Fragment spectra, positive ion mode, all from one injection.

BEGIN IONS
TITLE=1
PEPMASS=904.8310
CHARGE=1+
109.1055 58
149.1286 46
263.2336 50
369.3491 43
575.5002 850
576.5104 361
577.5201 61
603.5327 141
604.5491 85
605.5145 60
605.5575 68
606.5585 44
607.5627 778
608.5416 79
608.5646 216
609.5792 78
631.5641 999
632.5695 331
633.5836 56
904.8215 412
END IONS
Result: Composition C57H110NO6+; not identified further. Likely class: Glycerolipids. RT = 593 s Energy setting: 20.
Assigned peaks: m/z 633.5836 C41H77O4+ | m/z 631.5641 C41H75O4+ | m/z 609.5792 C39H77O4+ | m/z 607.5627 C39H75O4+ | m/z 605.5145 C38H69O5+ | m/z 604.5491 C35H74NO6+ | m/z 603.5327 C39H71O4+ | m/z 577.5201 C37H69O4+ | m/z 576.5104 C37H68O4+• | m/z 575.5002 C37H67O4+ | m/z 369.3491 C27H45+

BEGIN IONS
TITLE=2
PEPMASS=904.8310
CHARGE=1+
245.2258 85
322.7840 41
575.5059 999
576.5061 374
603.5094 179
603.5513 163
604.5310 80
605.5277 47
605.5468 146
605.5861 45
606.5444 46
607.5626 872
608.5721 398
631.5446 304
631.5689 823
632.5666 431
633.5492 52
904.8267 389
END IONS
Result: [M+NH4]+ of TG 54:2, C57H106O6 (rule-based lipid annotation). Only the total of carbons and double bonds is known. RT = 593 s Energy setting: 20.
Assigned peaks: m/z 904.8267 C57H110NO6+ precursor | m/z 631.5689 C41H75O4+ | m/z 607.5626 C39H75O4+ | m/z 606.5444 C38H72NO4+ | m/z 605.5861 C40H77O3+ | m/z 605.5468 C39H73O4+ | m/z 604.5310 C38H70NO4+ | m/z 603.5513 C36H75O6+ | m/z 575.5059 C37H67O4+ | m/z 245.2258 C18H29+

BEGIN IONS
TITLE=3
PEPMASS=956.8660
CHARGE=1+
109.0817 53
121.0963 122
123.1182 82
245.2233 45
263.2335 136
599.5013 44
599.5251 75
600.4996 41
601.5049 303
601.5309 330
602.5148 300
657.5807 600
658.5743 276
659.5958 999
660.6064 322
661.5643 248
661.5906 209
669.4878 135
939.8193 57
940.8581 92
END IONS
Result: Composition C61H114NO6+; not identified further. Likely class: Glycerolipids. RT = 593 s Energy setting: 20.
Assigned peaks: m/z 661.5643 C41H75NO5+• | m/z 660.6064 C43H80O4+• | m/z 659.5958 C43H79O4+ | m/z 658.5743 C42H76NO4+ | m/z 657.5807 C43H77O4+ | m/z 602.5148 C38H68NO4+ | m/z 601.5049 C38H67NO4+• | m/z 600.4996 C38H66NO4+ | m/z 599.5251 C36H71O6+ | m/z 599.5013 C39H67O4+

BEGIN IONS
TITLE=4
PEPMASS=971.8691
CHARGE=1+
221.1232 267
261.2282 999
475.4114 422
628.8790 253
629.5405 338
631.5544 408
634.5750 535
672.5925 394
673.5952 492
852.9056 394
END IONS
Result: Composition C61H115N2O6+; not identified further. This ion alone may not settle the call. RT = 594 s Energy setting: 20.
Assigned peaks: m/z 673.5952 C43H79NO4+• | m/z 672.5925 C43H78NO4+ | m/z 634.5750 C40H76NO4+ | m/z 631.5544 C40H73NO4+• | m/z 629.5405 C40H71NO4+•

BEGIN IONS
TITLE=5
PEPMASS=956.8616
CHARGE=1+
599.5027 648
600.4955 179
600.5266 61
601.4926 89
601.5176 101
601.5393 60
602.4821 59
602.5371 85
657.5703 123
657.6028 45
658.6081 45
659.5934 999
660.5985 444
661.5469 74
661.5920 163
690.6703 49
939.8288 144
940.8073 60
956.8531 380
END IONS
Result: triacylglycerol; TG 58:4; C61H110O6; [M+NH4]+. RT = 595 s Energy setting: 20.
Assigned peaks: m/z 956.8531 C61H114NO6+ precursor | m/z 659.5934 C43H79O4+ | m/z 657.6028 C40H81O6+ | m/z 657.5703 C42H75NO4+• | m/z 602.5371 C35H72NO6+ | m/z 602.4821 C37H64NO5+ | m/z 601.5393 C36H73O6+ | m/z 601.5176 C39H69O4+ | m/z 600.4955 C38H66NO4+ | m/z 599.5027 C39H67O4+

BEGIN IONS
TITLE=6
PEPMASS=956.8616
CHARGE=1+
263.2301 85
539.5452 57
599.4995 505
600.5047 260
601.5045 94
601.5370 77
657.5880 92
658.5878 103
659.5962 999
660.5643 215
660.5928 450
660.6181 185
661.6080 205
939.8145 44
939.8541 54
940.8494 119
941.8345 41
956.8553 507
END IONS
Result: Precursor ion composition C61H114NO6+; no structure assigned. RT = 595 s Energy setting: 20.
Assigned peaks: m/z 956.8553 C61H114NO6+ precursor | m/z 940.8494 C61H112O6+• | m/z 661.6080 C43H81O4+ | m/z 660.6181 C39H82NO6+ | m/z 660.5928 C42H78NO4+ | m/z 660.5643 C42H76O5+• | m/z 659.5962 C43H79O4+ | m/z 658.5878 C43H78O4+• | m/z 601.5370 C36H73O6+ | m/z 599.4995 C39H67O4+

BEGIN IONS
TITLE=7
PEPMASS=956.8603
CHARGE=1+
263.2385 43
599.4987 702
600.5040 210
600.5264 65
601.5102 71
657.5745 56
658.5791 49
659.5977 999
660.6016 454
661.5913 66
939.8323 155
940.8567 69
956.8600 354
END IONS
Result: [M+NH4]+ of TG 58:4, C61H110O6 (rule-based lipid annotation). RT = 596 s Energy setting: 20.
Assigned peaks: m/z 956.8600 C61H114NO6+ precursor | m/z 939.8323 C61H111O6+ loss of NH3 | m/z 659.5977 C43H79O4+ | m/z 658.5791 C42H76NO4+ | m/z 263.2385 C18H31O+

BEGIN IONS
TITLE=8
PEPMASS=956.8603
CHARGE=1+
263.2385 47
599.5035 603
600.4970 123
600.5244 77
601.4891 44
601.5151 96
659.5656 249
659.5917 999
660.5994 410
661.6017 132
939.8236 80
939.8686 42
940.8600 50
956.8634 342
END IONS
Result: Level 3: TG 58:4 | C61H110O6 | [M+NH4]+. RT = 596 s Energy setting: 20.
Assigned peaks: m/z 956.8634 C61H114NO6+ precursor | m/z 659.5656 C42H75O5+ | m/z 601.5151 C39H69O4+ | m/z 600.5244 C35H70NO6+ | m/z 600.4970 C38H66NO4+ | m/z 599.5035 C39H67O4+ | m/z 263.2385 C18H31O+

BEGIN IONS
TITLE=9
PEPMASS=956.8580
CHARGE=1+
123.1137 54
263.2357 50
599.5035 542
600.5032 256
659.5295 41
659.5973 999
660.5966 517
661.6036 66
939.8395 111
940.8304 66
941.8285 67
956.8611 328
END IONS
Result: Composition C61H114NO6+; not identified further. Likely class: Glycerolipids. RT = 597 s Energy setting: 20.
Assigned peaks: m/z 956.8611 C61H114NO6+ precursor | m/z 940.8304 C60H110NO6+ loss of CH4 | m/z 939.8395 C61H111O6+ loss of NH3 | m/z 660.5966 C42H78NO4+ | m/z 659.5973 C43H79O4+ | m/z 659.5295 C41H71O6+ | m/z 600.5032 C38H66NO4+ | m/z 599.5035 C39H67O4+ | m/z 263.2357 C18H31O+

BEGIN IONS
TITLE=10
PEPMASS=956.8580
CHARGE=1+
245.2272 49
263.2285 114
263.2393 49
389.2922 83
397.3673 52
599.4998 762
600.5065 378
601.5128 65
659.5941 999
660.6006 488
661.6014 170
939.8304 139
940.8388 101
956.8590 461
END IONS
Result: Level 3: TG 58:4 | C61H110O6 | [M+NH4]+. RT = 597 s Energy setting: 20.
Assigned peaks: m/z 956.8590 C61H114NO6+ precursor | m/z 940.8388 C60H110NO6+ loss of CH4 | m/z 939.8304 C61H111O6+ loss of NH3 | m/z 660.6006 C43H80O4+• | m/z 659.5941 C43H79O4+ | m/z 599.4998 C39H67O4+ | m/z 397.3673 C25H49O3+ | m/z 245.2272 C18H29+

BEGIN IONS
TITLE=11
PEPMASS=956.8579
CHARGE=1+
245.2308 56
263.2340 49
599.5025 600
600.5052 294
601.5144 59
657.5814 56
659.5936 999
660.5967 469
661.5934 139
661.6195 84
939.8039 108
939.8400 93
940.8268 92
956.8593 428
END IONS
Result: Composition C61H114NO6+; not identified further. RT = 598 s Energy setting: 20.
Assigned peaks: m/z 956.8593 C61H114NO6+ precursor | m/z 940.8268 C60H110NO6+ loss of CH4 | m/z 939.8400 C61H111O6+ loss of NH3 | m/z 659.5936 C43H79O4+ | m/z 657.5814 C43H77O4+ | m/z 599.5025 C39H67O4+

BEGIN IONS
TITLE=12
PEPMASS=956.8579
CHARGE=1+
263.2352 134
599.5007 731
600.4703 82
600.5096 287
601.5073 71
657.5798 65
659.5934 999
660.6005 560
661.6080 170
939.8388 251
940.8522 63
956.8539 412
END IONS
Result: [M+NH4]+ of TG 58:4, C61H110O6 (rule-based lipid annotation). Only the total of carbons and double bonds is known. RT = 598 s Energy setting: 20.
Assigned peaks: m/z 956.8539 C61H114NO6+ precursor | m/z 939.8388 C61H111O6+ loss of NH3 | m/z 661.6080 C43H81O4+ | m/z 660.6005 C43H80O4+• | m/z 659.5934 C43H79O4+ | m/z 657.5798 C43H77O4+ | m/z 600.5096 C39H68O4+• | m/z 599.5007 C39H67O4+ | m/z 263.2352 C18H31O+

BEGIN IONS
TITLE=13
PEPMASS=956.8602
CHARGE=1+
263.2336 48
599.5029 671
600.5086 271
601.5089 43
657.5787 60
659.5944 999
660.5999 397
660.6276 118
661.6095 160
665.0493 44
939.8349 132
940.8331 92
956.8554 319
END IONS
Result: triacylglycerol; TG 58:4; C61H110O6; [M+NH4]+. RT = 598 s Energy setting: 20.
Assigned peaks: m/z 956.8554 C61H114NO6+ precursor | m/z 940.8331 C60H110NO6+ loss of CH4 | m/z 939.8349 C61H111O6+ loss of NH3 | m/z 661.6095 C43H81O4+ | m/z 660.6276 C43H82NO3+ | m/z 659.5944 C43H79O4+ | m/z 657.5787 C43H77O4+ | m/z 599.5029 C39H67O4+

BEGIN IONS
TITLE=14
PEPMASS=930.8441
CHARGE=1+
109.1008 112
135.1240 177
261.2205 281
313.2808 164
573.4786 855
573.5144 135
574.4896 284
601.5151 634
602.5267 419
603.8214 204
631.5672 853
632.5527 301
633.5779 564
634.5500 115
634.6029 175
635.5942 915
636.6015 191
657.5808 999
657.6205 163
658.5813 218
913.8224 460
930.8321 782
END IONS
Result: Composition C59H112NO6+; not identified further. Likely class: Glycerolipids. RT = 599 s Energy setting: 20.
Assigned peaks: m/z 913.8224 C59H109O6+ loss of NH3 | m/z 657.6205 C44H81O3+ | m/z 657.5808 C43H77O4+ | m/z 635.5942 C41H79O4+ | m/z 634.5500 C40H74O5+• | m/z 633.5779 C41H77O4+ | m/z 631.5672 C41H75O4+ | m/z 602.5267 C39H70O4+• | m/z 601.5151 C39H69O4+ | m/z 573.5144 C37H67NO3+• | m/z 573.4786 C36H63NO4+• | m/z 261.2205 C18H29O+ | m/z 109.1008 C8H13+

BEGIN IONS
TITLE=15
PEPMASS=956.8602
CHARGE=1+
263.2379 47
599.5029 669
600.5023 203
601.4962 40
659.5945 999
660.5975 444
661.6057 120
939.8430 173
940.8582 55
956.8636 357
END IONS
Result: Composition C61H114NO6+; not identified further. Likely class: Glycerolipids. RT = 599 s Energy setting: 20.
Assigned peaks: m/z 956.8636 C61H114NO6+ precursor | m/z 939.8430 C61H111O6+ loss of NH3 | m/z 659.5945 C43H79O4+ | m/z 600.5023 C38H66NO4+ | m/z 599.5029 C39H67O4+ | m/z 263.2379 C18H31O+

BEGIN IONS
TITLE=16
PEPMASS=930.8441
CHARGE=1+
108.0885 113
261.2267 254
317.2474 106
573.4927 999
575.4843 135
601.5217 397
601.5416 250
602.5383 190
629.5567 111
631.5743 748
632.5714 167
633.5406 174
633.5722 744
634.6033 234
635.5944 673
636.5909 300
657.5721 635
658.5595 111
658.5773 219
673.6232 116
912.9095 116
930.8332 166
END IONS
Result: Composition C59H112NO6+; not identified further. Likely class: Glycerolipids. RT = 599 s Energy setting: 20.
Assigned peaks: m/z 657.5721 C42H75NO4+• | m/z 636.5909 C40H78NO4+ | m/z 635.5944 C41H79O4+ | m/z 633.5722 C40H75NO4+• | m/z 633.5406 C40H73O5+ | m/z 632.5714 C41H76O4+• | m/z 602.5383 C35H72NO6+ | m/z 601.5416 C36H73O6+ | m/z 601.5217 C39H69O4+ | m/z 317.2474 C21H33O2+

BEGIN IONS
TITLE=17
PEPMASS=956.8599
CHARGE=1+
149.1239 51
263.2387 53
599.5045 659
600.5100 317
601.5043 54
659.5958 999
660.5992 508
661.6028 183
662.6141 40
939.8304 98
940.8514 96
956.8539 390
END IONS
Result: Lipid: TG 58:4 (C61H110O6, [M+NH4]+). Sum composition; the individual chains are not resolved. RT = 599 s Energy setting: 20.
Assigned peaks: m/z 956.8539 C61H114NO6+ precursor | m/z 939.8304 C61H111O6+ loss of NH3 | m/z 659.5958 C43H79O4+ | m/z 599.5045 C39H67O4+ | m/z 263.2387 C18H31O+

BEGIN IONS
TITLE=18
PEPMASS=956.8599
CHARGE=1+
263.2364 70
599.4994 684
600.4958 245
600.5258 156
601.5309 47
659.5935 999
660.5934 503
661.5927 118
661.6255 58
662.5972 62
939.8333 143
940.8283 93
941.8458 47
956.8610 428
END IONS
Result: Composition C61H114NO6+; not identified further. Likely class: Glycerolipids. RT = 599 s Energy setting: 20.
Assigned peaks: m/z 956.8610 C61H114NO6+ precursor | m/z 940.8283 C60H110NO6+ loss of CH4 | m/z 939.8333 C61H111O6+ loss of NH3 | m/z 660.5934 C42H78NO4+ | m/z 659.5935 C43H79O4+ | m/z 600.4958 C38H66NO4+ | m/z 599.4994 C39H67O4+ | m/z 263.2364 C18H31O+

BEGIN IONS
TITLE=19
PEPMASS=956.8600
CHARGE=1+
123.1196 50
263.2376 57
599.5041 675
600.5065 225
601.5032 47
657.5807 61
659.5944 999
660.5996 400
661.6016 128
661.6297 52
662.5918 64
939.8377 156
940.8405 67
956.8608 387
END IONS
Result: Lipid: TG 58:4 (C61H110O6, [M+NH4]+). RT = 600 s Energy setting: 20.
Assigned peaks: m/z 956.8608 C61H114NO6+ precursor | m/z 939.8377 C61H111O6+ loss of NH3 | m/z 659.5944 C43H79O4+ | m/z 657.5807 C43H77O4+ | m/z 599.5041 C39H67O4+ | m/z 263.2376 C18H31O+

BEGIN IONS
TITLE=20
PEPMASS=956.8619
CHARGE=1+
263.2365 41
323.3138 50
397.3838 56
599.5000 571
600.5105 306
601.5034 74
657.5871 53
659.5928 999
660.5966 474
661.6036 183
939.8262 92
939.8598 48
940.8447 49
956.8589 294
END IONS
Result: Composition C61H114NO6+; not identified further. RT = 600 s Energy setting: 20.
Assigned peaks: m/z 956.8589 C61H114NO6+ precursor | m/z 661.6036 C42H79NO4+• | m/z 659.5928 C43H79O4+ | m/z 600.5105 C39H68O4+• | m/z 599.5000 C39H67O4+ | m/z 397.3838 C29H49+ | m/z 263.2365 C18H31O+

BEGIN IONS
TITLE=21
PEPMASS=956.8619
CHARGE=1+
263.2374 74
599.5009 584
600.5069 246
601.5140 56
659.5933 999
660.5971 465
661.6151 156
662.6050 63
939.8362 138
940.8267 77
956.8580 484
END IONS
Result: Composition C61H114NO6+; not identified further. Likely class: Glycerolipids. RT = 600 s Energy setting: 20.
Assigned peaks: m/z 956.8580 C61H114NO6+ precursor | m/z 940.8267 C60H110NO6+ loss of CH4 | m/z 939.8362 C61H111O6+ loss of NH3 | m/z 662.6050 C42H80NO4+ | m/z 661.6151 C43H81O4+ | m/z 659.5933 C43H79O4+ | m/z 599.5009 C39H67O4+ | m/z 263.2374 C18H31O+

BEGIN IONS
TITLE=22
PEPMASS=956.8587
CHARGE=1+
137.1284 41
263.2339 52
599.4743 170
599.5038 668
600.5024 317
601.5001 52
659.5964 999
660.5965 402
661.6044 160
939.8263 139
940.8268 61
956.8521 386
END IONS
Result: Composition C61H114NO6+; not identified further. Likely class: Glycerolipids. RT = 601 s Energy setting: 20.
Assigned peaks: m/z 661.6044 C42H79NO4+• | m/z 660.5965 C42H78NO4+ | m/z 659.5964 C43H79O4+ | m/z 600.5024 C38H66NO4+ | m/z 599.5038 C39H67O4+

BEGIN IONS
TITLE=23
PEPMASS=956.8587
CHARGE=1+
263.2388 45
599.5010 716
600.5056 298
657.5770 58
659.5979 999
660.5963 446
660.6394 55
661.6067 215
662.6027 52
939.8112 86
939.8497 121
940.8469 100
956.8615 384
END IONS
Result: Composition C61H114NO6+; not identified further. Likely class: Glycerolipids. RT = 602 s Energy setting: 20.
Assigned peaks: m/z 956.8615 C61H114NO6+ precursor | m/z 940.8469 C61H112O6+• | m/z 660.5963 C42H78NO4+ | m/z 659.5979 C43H79O4+ | m/z 657.5770 C43H77O4+ | m/z 599.5010 C39H67O4+ | m/z 263.2388 C18H31O+

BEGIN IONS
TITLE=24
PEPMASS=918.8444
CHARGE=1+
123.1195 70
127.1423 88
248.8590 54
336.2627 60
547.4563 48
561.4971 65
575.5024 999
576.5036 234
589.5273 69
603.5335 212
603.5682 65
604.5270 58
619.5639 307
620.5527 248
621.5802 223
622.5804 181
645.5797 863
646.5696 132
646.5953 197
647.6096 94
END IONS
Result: Level 3: TG 55:2 | C58H108O6 | [M+NH4]+. RT = 602 s Energy setting: 20.
Assigned peaks: m/z 646.5953 C38H80NO6+ | m/z 645.5797 C42H77O4+ | m/z 622.5804 C39H76NO4+ | m/z 621.5802 C40H77O4+ | m/z 619.5639 C40H75O4+ | m/z 604.5270 C38H70NO4+ | m/z 603.5682 C40H75O3+ | m/z 603.5335 C39H71O4+ | m/z 575.5024 C37H67O4+

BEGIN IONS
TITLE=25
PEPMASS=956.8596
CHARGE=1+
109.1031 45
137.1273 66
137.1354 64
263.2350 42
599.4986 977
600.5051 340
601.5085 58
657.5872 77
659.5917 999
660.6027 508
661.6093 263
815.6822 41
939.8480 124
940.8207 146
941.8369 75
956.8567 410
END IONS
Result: [M+NH4]+ of TG 58:4, C61H110O6 (rule-based lipid annotation). RT = 602 s Energy setting: 20.
Assigned peaks: m/z 956.8567 C61H114NO6+ precursor | m/z 661.6093 C43H81O4+ | m/z 660.6027 C43H80O4+• | m/z 263.2350 C18H31O+

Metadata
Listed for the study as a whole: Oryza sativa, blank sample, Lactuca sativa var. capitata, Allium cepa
Acquired on: Waters Xevo G2 Q-Tof
Sample: organism: Oryza sativa; biomaterial provider: NARO Genebank; cultivar: Kasalath
Data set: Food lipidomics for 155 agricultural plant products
